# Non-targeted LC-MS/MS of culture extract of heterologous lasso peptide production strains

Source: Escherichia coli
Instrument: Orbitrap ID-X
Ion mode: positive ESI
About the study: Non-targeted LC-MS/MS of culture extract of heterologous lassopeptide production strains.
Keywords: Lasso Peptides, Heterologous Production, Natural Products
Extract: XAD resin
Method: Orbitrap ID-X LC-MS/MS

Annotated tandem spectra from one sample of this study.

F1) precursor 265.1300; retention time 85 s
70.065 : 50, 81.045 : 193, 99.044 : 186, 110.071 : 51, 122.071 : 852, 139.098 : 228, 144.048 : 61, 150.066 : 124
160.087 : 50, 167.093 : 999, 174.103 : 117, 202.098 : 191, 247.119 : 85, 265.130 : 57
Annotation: Likely formula C12H16N4O3 ([M+H]+, ion C12H17N4O3+).
Peak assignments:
- 70.065 C4H8N+
- 81.045 C4H5N2+
- 99.044 C5H7O2+
- 110.071 C5H8N3+
- 122.071 C6H8N3+
- 139.098 C6H11N4+
- 150.066 C7H8N3O+
- 160.087 C9H10N3+
- 167.093 C7H11N4O+ (C5H6O2 lost)
- 174.103 C10H12N3+ (C2H5NO3 lost)
- 202.098 C11H12N3O+ (CH5NO2 lost)
- 247.119 C12H15N4O2+ (H2O lost)
- 265.130 C12H17N4O3+ (precursor)

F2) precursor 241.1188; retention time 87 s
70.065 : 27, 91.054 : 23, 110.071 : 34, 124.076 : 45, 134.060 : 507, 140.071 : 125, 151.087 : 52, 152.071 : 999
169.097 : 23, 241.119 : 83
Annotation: Likely formula C11H16N2O4 ([M+H]+, ion C11H17N2O4+). Likely class: Pyridines and derivatives.
Possible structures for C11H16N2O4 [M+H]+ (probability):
- Cc1ncc(CO)c(CNC(C)C(=O)O)c1O (42%)
- Cc1ncc(CO)c(CNC(=O)C(C)O)c1O (in silico) (4%)
- other (54%)
Peak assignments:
- 124.076 C7H10NO+
- 134.060 C8H8NO+
- 140.071 C7H10NO2+
- 151.087 C8H11N2O+ (C3H6O3 lost)
- 152.071 C8H10NO2+ (C3H7NO2 lost)
- 241.119 C11H17N2O4+ (precursor)

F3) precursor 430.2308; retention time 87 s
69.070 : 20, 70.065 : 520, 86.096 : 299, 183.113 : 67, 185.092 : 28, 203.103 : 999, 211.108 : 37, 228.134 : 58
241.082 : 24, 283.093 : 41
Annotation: Likely formula C18H31N5O7 ([M+H]+, ion C18H32N5O7+). Likely class: Polypeptides.
Possible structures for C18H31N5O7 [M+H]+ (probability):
- CCC(C)C(N)C(=O)NC(CC(N)=O)C(=O)N1CCCC1C(=O)NC(CO)C(=O)O (in silico) (14%)
- other (86%)
Peak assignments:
- 70.065 C4H8N+
- 86.096 C5H12N+
- 183.113 C9H15N2O2+
- 203.103 C8H15N2O4+
- 228.134 C10H18N3O3+
- 283.093 C12H15N2O6+

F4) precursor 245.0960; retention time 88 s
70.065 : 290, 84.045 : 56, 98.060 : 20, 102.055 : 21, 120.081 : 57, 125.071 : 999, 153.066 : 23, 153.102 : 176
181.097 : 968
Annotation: Likely formula C10H16N2O3S ([M+H]+, ion C10H17N2O3S+).
Possible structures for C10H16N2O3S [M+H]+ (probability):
- Cyclo(L-Pro-OMet), C[S+]([O-])CCC1NC(=O)C2CCCN2C1=O (49%)
- other (51%)
Peak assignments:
- 70.065 C4H8N+
- 84.045 C4H6NO+
- 120.081 C8H10N+
- 125.071 C6H9N2O+
- 153.102 C8H13N2O+ (C2H4O2S lost)
- 181.097 C9H13N2O2+ (CH4OS lost)

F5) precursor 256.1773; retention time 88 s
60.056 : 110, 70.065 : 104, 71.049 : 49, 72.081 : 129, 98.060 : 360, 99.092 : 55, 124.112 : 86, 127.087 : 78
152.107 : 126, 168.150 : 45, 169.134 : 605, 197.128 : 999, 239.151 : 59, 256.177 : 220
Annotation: Likely formula C11H21N5O2 ([M+H]+, ion C11H22N5O2+). Likely class: Carboxylic acids and derivatives.
Possible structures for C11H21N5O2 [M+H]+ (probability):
- CC(C)C1NC(=O)C(CCCNC(=N)N)NC1=O (in silico) (20%)
- other (80%)
Peak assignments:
- 70.065 C4H8N+
- 71.049 C4H7O+
- 72.081 C4H10N+
- 98.060 C5H8NO+
- 99.092 C5H11N2+
- 124.112 C8H14N+
- 127.087 C6H11N2O+
- 152.107 C9H14NO+
- 168.150 C9H18N3+ (C2H4N2O2 lost)
- 169.134 C9H17N2O+ (C2H5N3O lost)
- 197.128 C10H17N2O2+ (CH5N3 lost)
- 239.151 C11H19N4O2+ (NH3 lost)
- 256.177 C11H22N5O2+ (precursor)

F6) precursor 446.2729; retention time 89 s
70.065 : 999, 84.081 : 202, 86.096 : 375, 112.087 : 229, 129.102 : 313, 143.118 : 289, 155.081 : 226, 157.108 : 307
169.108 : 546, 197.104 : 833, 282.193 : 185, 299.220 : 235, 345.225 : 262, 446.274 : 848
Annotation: Likely formula C18H35N7O6 ([M+H]+, ion C18H36N7O6+).
Peak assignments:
- 70.065 C4H8N+
- 84.081 C5H10N+
- 86.096 C5H12N+
- 112.087 C5H10N3+
- 129.102 C6H13N2O+
- 143.118 C7H15N2O+
- 155.081 C7H11N2O2+
- 157.108 C6H13N4O+
- 169.108 C7H13N4O+
- 197.104 C8H13N4O2+
- 282.193 C13H24N5O2+
- 299.220 C13H27N6O2+
- 345.225 C14H29N6O4+
- 446.274 C18H36N7O6+ (precursor)

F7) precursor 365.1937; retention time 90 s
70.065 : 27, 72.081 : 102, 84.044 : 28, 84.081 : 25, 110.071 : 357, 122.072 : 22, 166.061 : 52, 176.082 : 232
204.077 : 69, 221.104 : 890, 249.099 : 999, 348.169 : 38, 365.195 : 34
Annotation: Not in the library, but it fragments like Thyrotropin releasing hormone (N=C(O)C1CCCN1C(=O)C(Cc1cnc[nH]1)N=C(O)C1CCC(O)=N1) offset by +2.0157 = +H2. Formula C16H24N6O4, [M+H]+. Most simply two more hydrogens (a reduced form), position undetermined. The formula is firmer than the structure.
Peak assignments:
- 70.065 C4H8N+
- 72.081 C4H10N+
- 84.044 C4H6NO+
- 110.071 C5H8N3+
- 122.072 C6H8N3+
- 166.061 C7H8N3O2+
- 176.082 C9H10N3O+
- 204.077 C10H10N3O2+
- 221.104 C10H13N4O2+
- 249.099 C11H13N4O3+
- 365.195 C16H25N6O4+ (precursor)

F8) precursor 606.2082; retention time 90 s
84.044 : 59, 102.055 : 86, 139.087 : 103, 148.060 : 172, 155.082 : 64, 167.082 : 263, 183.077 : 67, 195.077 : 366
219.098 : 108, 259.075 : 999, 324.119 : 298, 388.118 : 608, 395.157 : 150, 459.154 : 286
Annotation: Likely formula C23H35N5O12S ([M+H]+, ion C23H36N5O12S+). Likely class: Polypeptides.
Possible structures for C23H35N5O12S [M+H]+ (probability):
- CC(NC(=O)C(CCC(=O)O)NC(=O)C(CCS(C)=O)NC(=O)C1CCC(=O)N1)C(=O)NC(CCC(=O)O)C(=O)O (in silico) (21%)
- other (79%)
Peak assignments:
- 84.044 C4H6NO+
- 102.055 C4H8NO2+
- 139.087 C7H11N2O+
- 148.060 C5H10NO4+
- 155.082 C7H11N2O2+
- 167.082 C8H11N2O2+
- 183.077 C8H11N2O3+
- 195.077 C9H11N2O3+
- 219.098 C8H15N2O5+
- 324.119 C14H18N3O6+
- 388.118 C15H22N3O7S+

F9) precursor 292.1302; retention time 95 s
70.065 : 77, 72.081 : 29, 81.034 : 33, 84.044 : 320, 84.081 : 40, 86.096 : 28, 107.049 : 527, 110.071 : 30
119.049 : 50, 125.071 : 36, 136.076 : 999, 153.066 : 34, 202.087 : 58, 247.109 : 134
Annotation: Composition C14H18N3O4+; not identified further. Likely class: Carboxylic acids and derivatives.
Possible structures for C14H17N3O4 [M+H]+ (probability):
- NC(=O)CCC1NC(=O)C(Cc2ccc(O)cc2)NC1=O (in silico) (12%)
- other (88%)
Peak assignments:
- 70.065 C4H8N+
- 84.044 C4H6NO+
- 84.081 C5H10N+
- 107.049 C7H7O+
- 119.049 C8H7O+
- 136.076 C8H10NO+
- 202.087 C12H12NO2+ (C2H6N2O2 lost)

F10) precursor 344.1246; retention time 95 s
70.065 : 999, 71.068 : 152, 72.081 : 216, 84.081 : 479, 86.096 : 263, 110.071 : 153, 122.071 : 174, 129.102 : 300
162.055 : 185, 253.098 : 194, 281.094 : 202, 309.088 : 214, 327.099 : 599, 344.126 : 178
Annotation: Best formula C17H17N3O5 as [M+H]+; not identified further.
Peak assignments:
- 70.065 C4H8N+
- 72.081 C4H10N+
- 84.081 C5H10N+
- 86.096 C5H12N+
- 110.071 C5H8N3+
- 122.071 C6H8N3+
- 162.055 C9H8NO2+
- 253.098 C15H13N2O2+ (C2H5NO3 lost)
- 309.088 C17H13N2O4+ (H2O + NH3 lost)
- 327.099 C17H15N2O5+ (NH3 lost)
- 344.126 C17H18N3O5+ (precursor)

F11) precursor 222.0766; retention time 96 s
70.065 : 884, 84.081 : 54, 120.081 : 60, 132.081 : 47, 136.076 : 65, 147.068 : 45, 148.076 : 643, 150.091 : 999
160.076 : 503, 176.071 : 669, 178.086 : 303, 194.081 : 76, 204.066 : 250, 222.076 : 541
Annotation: Composition C11H12NO4+; not identified further.
Peak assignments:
- 70.065 C4H8N+
- 120.081 C8H10N+
- 132.081 C9H10N+ (C2H2O4 lost)
- 136.076 C8H10NO+ (C3H2O3 lost)
- 148.076 C9H10NO+ (C2H2O3 lost)
- 150.091 C9H12NO+ (C2O3 lost)
- 160.076 C10H10NO+ (CH2O3 lost)
- 176.071 C10H10NO2+ (CH2O2 lost)
- 178.086 C10H12NO2+ (CO2 lost)
- 194.081 C10H12NO3+ (CO lost)
- 204.066 C11H10NO3+ (H2O lost)
- 222.076 C11H12NO4+ (precursor)

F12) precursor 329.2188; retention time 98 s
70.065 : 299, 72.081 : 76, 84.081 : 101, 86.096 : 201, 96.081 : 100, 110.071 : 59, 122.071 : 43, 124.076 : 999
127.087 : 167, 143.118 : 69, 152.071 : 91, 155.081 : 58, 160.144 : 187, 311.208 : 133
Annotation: Likely formula C15H28N4O4 ([M+H]+, ion C15H29N4O4+).
Peak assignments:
- 70.065 C4H8N+
- 72.081 C4H10N+
- 84.081 C5H10N+
- 86.096 C5H12N+
- 96.081 C6H10N+
- 110.071 C5H8N3+
- 122.071 C6H8N3+
- 124.076 C7H10NO+
- 127.087 C6H11N2O+
- 143.118 C7H15N2O+
- 152.071 C8H10NO2+
- 155.081 C7H11N2O2+
- 160.144 C7H18N3O+
- 311.208 C15H27N4O3+ (H2O lost)

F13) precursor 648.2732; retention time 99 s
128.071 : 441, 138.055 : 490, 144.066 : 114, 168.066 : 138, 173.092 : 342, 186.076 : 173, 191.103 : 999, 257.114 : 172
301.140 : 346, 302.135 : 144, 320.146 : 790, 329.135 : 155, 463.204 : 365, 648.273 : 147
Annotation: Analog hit: (NAG)(anNAM)-Aem | CC(=O)NC1C(OC2C3COC(O3)C(NC(C)=O)C2OC(C)C(=O)NC(C)C(=O)NC(CCC(=O)NC(CCCC(N)C(=O)O)C(=O)O)C(=O)O)OC(CO)C(O)C1O | [M+H]+ | delta -203.0794 | -C8H13NO5. Formula C26H41N5O14, [M+H]+. The formula is firmer than the structure.
Peak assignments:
- 144.066 C6H10NO3+
- 168.066 C8H10NO3+
- 173.092 C7H13N2O3+
- 186.076 C8H12NO4+
- 191.103 C7H15N2O4+
- 257.114 C11H17N2O5+
- 301.140 C13H21N2O6+
- 302.135 C12H20N3O6+
- 320.146 C12H22N3O7+
- 329.135 C14H21N2O7+
- 648.273 C26H42N5O14+ (precursor)

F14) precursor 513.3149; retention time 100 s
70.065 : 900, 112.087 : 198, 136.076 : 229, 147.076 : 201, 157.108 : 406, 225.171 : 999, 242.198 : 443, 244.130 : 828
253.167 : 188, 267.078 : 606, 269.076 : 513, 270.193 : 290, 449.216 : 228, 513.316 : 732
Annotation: Likely formula C22H40N8O6 ([M+H]+, ion C22H41N8O6+). Likely class: Polypeptides.
Peak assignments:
- 70.065 C4H8N+
- 112.087 C5H10N3+
- 136.076 C8H10NO+
- 147.076 C5H11N2O3+
- 157.108 C6H13N4O+
- 225.171 C11H21N4O+
- 242.198 C11H24N5O+
- 253.167 C12H21N4O2+
- 269.076 C9H11N5O5+•
- 270.193 C12H24N5O2+
- 513.316 C22H41N8O6+ (precursor)

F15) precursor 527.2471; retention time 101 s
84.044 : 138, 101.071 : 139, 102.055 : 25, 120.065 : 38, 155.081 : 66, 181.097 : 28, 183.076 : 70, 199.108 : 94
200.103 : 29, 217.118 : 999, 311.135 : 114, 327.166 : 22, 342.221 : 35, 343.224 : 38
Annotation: Likely formula C22H34N6O9 ([M+H]+, ion C22H35N6O9+). Likely class: Polypeptides.
Possible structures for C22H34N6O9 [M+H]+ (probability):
- CC(NC(=O)C1CCC(=O)N1)C(=O)NC(CCC(N)=O)C(=O)N1CCCC1C(=O)NC(C(=O)O)C(C)O (in silico) (18%)
- other (82%)
Peak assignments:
- 84.044 C4H6NO+
- 101.071 C4H9N2O+
- 155.081 C7H11N2O2+
- 183.076 C8H11N2O3+
- 199.108 C9H15N2O3+
- 217.118 C9H17N2O4+
- 311.135 C13H19N4O5+

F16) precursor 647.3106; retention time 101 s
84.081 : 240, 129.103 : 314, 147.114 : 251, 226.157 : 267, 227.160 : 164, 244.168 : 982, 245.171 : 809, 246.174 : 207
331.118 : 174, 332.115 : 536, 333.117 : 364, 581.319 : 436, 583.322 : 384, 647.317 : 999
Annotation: No annotation.

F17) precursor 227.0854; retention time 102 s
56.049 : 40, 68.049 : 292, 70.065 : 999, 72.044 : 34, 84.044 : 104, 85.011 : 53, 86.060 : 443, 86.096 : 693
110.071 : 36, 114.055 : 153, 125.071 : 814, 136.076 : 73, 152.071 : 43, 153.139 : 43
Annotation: Composition C10H15N2O2S+; not identified further. This ion alone may not settle the call.
Peak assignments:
- 68.049 C4H6N+
- 70.065 C4H8N+
- 84.044 C4H6NO+
- 85.011 C4H5S+
- 86.060 C4H8NO+
- 86.096 C5H12N+
- 114.055 C5H8NO2+
- 125.071 C6H9N2O+
- 136.076 C8H10NO+ (C2H5NOS lost)
- 152.071 C8H10NO2+ (C2H5NS lost)

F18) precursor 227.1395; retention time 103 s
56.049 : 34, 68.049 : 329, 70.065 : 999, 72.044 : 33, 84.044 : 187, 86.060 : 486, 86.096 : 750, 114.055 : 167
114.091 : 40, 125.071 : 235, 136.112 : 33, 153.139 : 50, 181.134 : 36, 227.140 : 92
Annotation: Likely formula C11H18N2O3 ([M+H]+, ion C11H19N2O3+). Likely class: Carboxylic acids and derivatives.
Possible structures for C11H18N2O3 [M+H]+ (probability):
- CC(C)CC1NC(=O)C2C(O)CCN2C1=O (8%)
- cyclo(2-Hydroxy-Pro-Leu), CC(C)CC1NC(=O)C2(O)CCCN2C1=O (7%)
- other (85%)
Peak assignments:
- 68.049 C4H6N+
- 70.065 C4H8N+
- 84.044 C4H6NO+
- 86.060 C4H8NO+
- 86.096 C5H12N+
- 114.055 C5H8NO2+
- 114.091 C6H12NO+
- 125.071 C6H9N2O+
- 153.139 C9H17N2+ (C2H2O3 lost)
- 227.140 C11H19N2O3+ (precursor)

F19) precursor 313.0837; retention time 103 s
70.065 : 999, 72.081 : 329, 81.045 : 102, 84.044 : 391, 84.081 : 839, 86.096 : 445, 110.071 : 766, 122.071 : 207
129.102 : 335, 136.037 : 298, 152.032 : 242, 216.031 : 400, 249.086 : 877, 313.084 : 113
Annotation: Composition C11H18N2NaO5S+; not identified further. This ion alone may not settle the call.
Peak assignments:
- 70.065 C4H8N+
- 72.081 C4H10N+
- 81.045 C4H5N2+
- 84.044 C4H6NO+
- 84.081 C5H10N+
- 86.096 C5H12N+
- 129.102 C6H13N2O+
- 136.037 C5H7NNaO2+
- 152.032 C5H7NNaO3+
- 216.031 C6H11NNaO4S+ (C5H7NO lost)
- 249.086 C10H14N2NaO4+ (CH4OS lost)
- 313.084 C11H18N2NaO5S+ (precursor)

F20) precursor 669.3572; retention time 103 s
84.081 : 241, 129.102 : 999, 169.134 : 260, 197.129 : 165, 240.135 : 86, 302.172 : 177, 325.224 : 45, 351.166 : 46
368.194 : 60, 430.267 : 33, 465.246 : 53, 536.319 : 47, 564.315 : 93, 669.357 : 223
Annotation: Likely formula C29H48N8O10 ([M+H]+, ion C29H49N8O10+). Likely class: Polypeptides.
Possible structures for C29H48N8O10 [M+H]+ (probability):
- CC(C)C(NC(=O)C1CCCN1C(=O)C(CCCCN)NC(=O)C(CCC(N)=O)NC(=O)C1CCC(=O)N1)C(=O)NC(CO)C(=O)O (in silico) (16%)
- other (84%)
Peak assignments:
- 84.081 C5H10N+
- 129.102 C6H13N2O+
- 169.134 C9H17N2O+
- 197.129 C10H17N2O2+
- 240.135 C11H18N3O3+
- 325.224 C16H29N4O3+
- 368.194 C16H26N5O5+
- 564.315 C26H42N7O7+
- 669.357 C29H49N8O10+ (precursor)

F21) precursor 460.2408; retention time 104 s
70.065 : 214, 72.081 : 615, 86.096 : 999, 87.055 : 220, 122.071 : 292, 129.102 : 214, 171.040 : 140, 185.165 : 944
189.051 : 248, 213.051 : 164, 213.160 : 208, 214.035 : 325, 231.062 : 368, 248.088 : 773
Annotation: Likely formula C19H33N5O8 ([M+H]+, ion C19H34N5O8+). Likely class: Polypeptides.
Peak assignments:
- 70.065 C4H8N+
- 72.081 C4H10N+
- 86.096 C5H12N+
- 87.055 C3H7N2O+
- 122.071 C6H8N3+
- 129.102 C6H13N2O+
- 171.040 C6H7N2O4+
- 185.165 C10H21N2O+
- 189.051 C6H9N2O5+
- 213.051 C8H9N2O5+
- 213.160 C11H21N2O2+
- 214.035 C8H8NO6+
- 231.062 C8H11N2O6+
- 248.088 C8H14N3O6+

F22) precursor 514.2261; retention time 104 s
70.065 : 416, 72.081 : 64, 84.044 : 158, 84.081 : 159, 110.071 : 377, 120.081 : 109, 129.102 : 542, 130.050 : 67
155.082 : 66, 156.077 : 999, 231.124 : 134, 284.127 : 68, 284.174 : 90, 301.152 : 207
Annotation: Likely formula C20H31N7O9 ([M+H]+, ion C20H32N7O9+). Likely class: Polypeptides.
Possible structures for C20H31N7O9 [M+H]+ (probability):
- NCCCCC(NC(=O)C(CC(=O)O)NC(=O)C(N)CC(=O)O)C(=O)NC(Cc1cnc[nH]1)C(=O)O (in silico) (10%)
- other (90%)
Peak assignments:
- 70.065 C4H8N+
- 72.081 C4H10N+
- 84.044 C4H6NO+
- 84.081 C5H10N+
- 110.071 C5H8N3+
- 120.081 C8H10N+
- 129.102 C6H13N2O+
- 130.050 C5H8NO3+
- 155.082 C7H11N2O2+
- 156.077 C6H10N3O2+
- 231.124 C12H15N4O+

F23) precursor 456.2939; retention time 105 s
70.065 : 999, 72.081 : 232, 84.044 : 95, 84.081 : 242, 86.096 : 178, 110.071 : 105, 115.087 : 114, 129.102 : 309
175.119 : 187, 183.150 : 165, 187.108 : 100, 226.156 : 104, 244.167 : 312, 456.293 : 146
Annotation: Likely formula C20H37N7O5 ([M+H]+, ion C20H38N7O5+). Likely class: Polypeptides.
Peak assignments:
- 70.065 C4H8N+
- 72.081 C4H10N+
- 84.044 C4H6NO+
- 84.081 C5H10N+
- 86.096 C5H12N+
- 110.071 C5H8N3+
- 115.087 C5H11N2O+
- 129.102 C6H13N2O+
- 175.119 C6H15N4O2+
- 183.150 C10H19N2O+
- 187.108 C8H15N2O3+
- 226.156 C11H20N3O2+
- 244.167 C11H22N3O3+
- 456.293 C20H38N7O5+ (precursor)

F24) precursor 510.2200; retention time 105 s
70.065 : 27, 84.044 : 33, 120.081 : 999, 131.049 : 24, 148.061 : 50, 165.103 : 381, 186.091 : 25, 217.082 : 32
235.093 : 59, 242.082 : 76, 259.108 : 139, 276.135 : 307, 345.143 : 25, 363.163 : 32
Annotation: Likely formula C22H31N5O9 ([M+H]+, ion C22H32N5O9+). Likely class: Polypeptides.
Possible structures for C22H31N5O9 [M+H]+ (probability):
- NC(=O)CCC(NC(=O)C(N)Cc1ccccc1)C(=O)NC(CO)C(=O)NC(CCC(=O)O)C(=O)O (in silico) (22%)
- other (78%)
Peak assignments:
- 120.081 C8H10N+
- 148.061 C5H10NO4+
- 165.103 C9H13N2O+
- 235.093 C8H15N2O6+
- 242.082 C14H12NO3+
- 259.108 C14H15N2O3+
- 276.135 C14H18N3O3+

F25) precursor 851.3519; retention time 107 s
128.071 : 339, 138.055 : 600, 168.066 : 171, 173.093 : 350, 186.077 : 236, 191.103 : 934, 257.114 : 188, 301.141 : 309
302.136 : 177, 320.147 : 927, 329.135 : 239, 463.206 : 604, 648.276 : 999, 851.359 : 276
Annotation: Likely formula C34H54N6O19 ([M+H]+, ion C34H55N6O19+). Likely class: Carboxylic acids and derivatives.
Possible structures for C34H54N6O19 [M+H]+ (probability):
- (NAG)(anNAM)-Aem, CC(=O)NC1C(OC2C3COC(O3)C(NC(C)=O)C2OC(C)C(=O)NC(C)C(=O)NC(CCC(=O)NC(CCCC(N)C(=O)O)C(=O)O)C(=O)O)OC(CO)C(O)C1O (6%)
- CC(=O)NC1C(OC2C3COC(O3)C(NC(C)=O)C2OC(C)C(=O)NC(C)C(=O)NC(CCC(=O)O)C(=O)NC(CCCC(N)C(=O)O)C(=O)O)OC(CO)C(O)C1O (5%)
- other (89%)
Peak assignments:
- 128.071 C6H10NO2+
- 138.055 C7H8NO2+
- 168.066 C8H10NO3+
- 173.093 C7H13N2O3+
- 257.114 C12H13N6O+
- 301.141 C14H17N6O2+
- 302.136 C12H20N3O6+
- 851.359 C34H55N6O19+ (precursor)

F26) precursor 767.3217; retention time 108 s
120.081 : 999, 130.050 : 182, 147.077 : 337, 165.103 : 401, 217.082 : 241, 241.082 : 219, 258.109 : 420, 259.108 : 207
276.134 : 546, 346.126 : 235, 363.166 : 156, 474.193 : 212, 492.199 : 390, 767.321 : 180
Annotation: Likely formula C32H46N8O14 ([M+H]+, ion C32H47N8O14+). Likely class: Polypeptides.
Possible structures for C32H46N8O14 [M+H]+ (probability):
- NC(=O)CCC(NC(=O)C(CCC(=O)O)NC(=O)C(CCC(=O)O)NC(=O)C(CO)NC(=O)C(CCC(N)=O)NC(=O)C(N)Cc1ccccc1)C(=O)O (48%)
- other (52%)
Peak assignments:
- 120.081 C8H10N+
- 130.050 C5H8NO3+
- 147.077 C5H11N2O3+
- 165.103 C9H13N2O+
- 259.108 C14H15N2O3+
- 276.134 C14H18N3O3+
- 346.126 C14H16N7O4+
- 492.199 C23H30N3O9+
- 767.321 C32H47N8O14+ (precursor)

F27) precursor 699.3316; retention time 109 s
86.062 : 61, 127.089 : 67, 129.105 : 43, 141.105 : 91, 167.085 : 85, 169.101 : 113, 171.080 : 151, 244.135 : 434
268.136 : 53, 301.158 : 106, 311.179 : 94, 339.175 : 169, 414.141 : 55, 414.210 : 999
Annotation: No annotation.

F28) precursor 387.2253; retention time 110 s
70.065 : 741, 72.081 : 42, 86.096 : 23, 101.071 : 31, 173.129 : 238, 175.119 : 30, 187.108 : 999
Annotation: Likely formula C17H30N4O6 ([M+H]+, ion C17H31N4O6+).
Possible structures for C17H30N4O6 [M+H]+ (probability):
- CC(NC(=O)C1CCCN1C(=O)C(NC(=O)C(N)C(C)O)C(C)C)C(=O)O (in silico) (21%)
- other (79%)
Peak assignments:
- 70.065 C4H8N+
- 72.081 C4H10N+
- 173.129 C8H17N2O2+
- 187.108 C8H15N2O3+

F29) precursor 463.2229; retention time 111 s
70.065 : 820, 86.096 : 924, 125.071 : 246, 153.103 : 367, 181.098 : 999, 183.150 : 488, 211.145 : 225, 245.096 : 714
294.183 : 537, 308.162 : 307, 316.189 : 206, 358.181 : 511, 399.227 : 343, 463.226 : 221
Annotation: Likely formula C19H34N4O7S ([M+H]+, ion C19H35N4O7S+). Likely class: Polypeptides.
Possible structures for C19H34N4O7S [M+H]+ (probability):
- CCC(C)C(NC(=O)C1CCCN1C(=O)C(N)CCS(C)=O)C(=O)NC(CO)C(=O)O (in silico) (16%)
- other (84%)
Peak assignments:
- 70.065 C4H8N+
- 86.096 C5H12N+
- 125.071 C6H9N2O+
- 153.103 C8H13N2O+
- 181.098 C9H13N2O2+
- 183.150 C10H19N2O+
- 211.145 C11H19N2O2+
- 308.162 C17H24O5+•
- 463.226 C19H35N4O7S+ (precursor)

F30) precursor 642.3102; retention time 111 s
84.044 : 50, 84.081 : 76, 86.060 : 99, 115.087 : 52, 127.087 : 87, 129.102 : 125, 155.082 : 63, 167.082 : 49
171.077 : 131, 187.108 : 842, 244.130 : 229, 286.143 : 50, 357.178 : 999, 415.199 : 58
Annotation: Likely formula C27H43N7O11 ([M+H]+, ion C27H44N7O11+).
Peak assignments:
- 84.044 C4H6NO+
- 84.081 C5H10N+
- 86.060 C4H8NO+
- 115.087 C5H11N2O+
- 127.087 C6H11N2O+
- 129.102 C6H13N2O+
- 155.082 C7H11N2O2+
- 167.082 C8H11N2O2+
- 171.077 C7H11N2O3+
- 187.108 C8H15N2O3+
- 244.130 C11H14N7+
- 415.199 C21H27N4O5+
